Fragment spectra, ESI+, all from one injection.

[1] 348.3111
large (40-100%): m/z 85.1014 [C6H13+]	118.0864 [C5H12NO2+]
medium (10-40%): m/z 88.0759 [C4H10NO+]	100.0759 [C5H10NO+]	135.0806 [C9H11O+]	144.1021 [C7H14NO2+]	162.1127 [C7H16NO3+]	222.1493	261.2218
small (0-10%): m/z 102.0915 [C5H12NO+]	171.1172	177.1278 [C12H17O+]	271.1698	285.1853	295.1695	313.1795	330.3002 [C19H40NO3+]	331.1902
Which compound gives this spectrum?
Composition C19H42NO4+; not identified further. Eluted at 9.3 min.

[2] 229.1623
large (40-100%): m/z 229.1624 [C13H25OS+ precursor]
medium (10-40%): m/z 95.0857 [C7H11+]	109.1014 [C8H13+]	123.1170 [C9H15+]
small (0-10%): m/z 77.0059 [C2H5OS+]	81.0701 [C6H9+]	83.0858 [C6H11+]	91.0214 [C3H7OS+]	93.0702 [C7H9+]	97.1014 [C7H13+]	105.0371 [C4H9OS+]	107.0857 [C8H11+]	111.1170 [C8H15+]	119.0527 [C5H11OS+]	121.1013 [C9H13+]	133.0685 [C6H13OS+]	137.1328 [C10H17+]	179.1797 [C13H23+]
Annotation?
Ion C13H25OS+, likely [M+H]+ of C13H24OS; structure open. Eluted at 9.3 min.

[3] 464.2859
large (40-100%): m/z 97.1013 [C7H13+]	125.0963 [C8H13O+]	189.1124 [C9H17O4+]	227.1280 [C12H19O4+]	245.1387 [C12H21O5+]	259.1545 [C13H23O5+]	429.2494 [C22H37O8+]
medium (10-40%): m/z 83.0857 [C6H11+]	107.0857 [C8H11+]	135.0805 [C9H11O+]	153.0912 [C9H13O2+]	171.1020 [C9H15O3+]	203.1278 [C10H19O4+]
small (0-10%): m/z 79.0545 [C6H7+]	81.0701 [C6H9+]	93.0700 [C7H9+]	109.1014 [C8H13+]	397.2256
Best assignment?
Ion C22H42NO9+, likely [M+NH4]+ of C22H38O9; structure open. Eluted at 9.3 min.
Ranked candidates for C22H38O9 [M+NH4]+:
COC(=O)CCCCCCCC(=O)OCC(O)COC(=O)CCCCCCCC(=O)O (in silico) 0.05
COC(=O)CCCCCCCC(=O)OC(CO)COC(=O)CCCCCCCC(=O)O (in silico) 0.04
COC(=O)CCCCCCCC(=O)OCC(CO)OC(=O)CCCCCCCC(=O)O (in silico) 0.04
not listed 0.87

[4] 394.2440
large (40-100%): m/z 129.0184 [C5H5O4+]	185.0812 [C9H13O4+]
medium (10-40%): m/z 203.0916 [C9H15O5+]	259.1544 [C13H23O5+]	359.0291
small (0-10%): m/z 111.0078 [C5H3O3+]	139.0028	147.0289	157.0134 [C6H5O5+]	299.1648	305.1598	359.1854	377.1961
Identity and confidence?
Ion C18H36NO8+, likely [M+NH4]+ of C18H32O8; structure open. Likely class: Carboxylic acids and derivatives. Eluted at 9.4 min.

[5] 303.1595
large (40-100%): m/z 243.1384 [C16H19O2+]
medium (10-40%): m/z 79.0545 [C6H7+]	119.0493 [C8H7O+]	187.0756 [C12H11O2+]	197.1328 [C15H17+]	215.1435 [C15H19O+]	225.1280 [C16H17O+]	235.0966 [C13H15O4+]
small (0-10%): m/z 81.0702 [C6H9+]	95.0856 [C7H11+]	105.0700 [C8H9+]	119.0857 [C9H11+]	123.0806 [C8H11O+]	143.0858 [C11H11+]	151.0757 [C9H11O2+]	157.1014 [C12H13+]	285.1857	303.1599 [C18H23O4+ precursor]
Identity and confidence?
Composition C18H23O4+; not identified further. Eluted at 9.4 min.

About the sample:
Source given for the study: environmental samples
MS platform: Q Exactive
Study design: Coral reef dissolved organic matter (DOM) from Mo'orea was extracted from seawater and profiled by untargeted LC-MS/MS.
Material: seawater DOM (PPL extract)
Setting: coral reef, Mo'orea
Method: Q Exactive LC-MS/MS, PPL extract
Project: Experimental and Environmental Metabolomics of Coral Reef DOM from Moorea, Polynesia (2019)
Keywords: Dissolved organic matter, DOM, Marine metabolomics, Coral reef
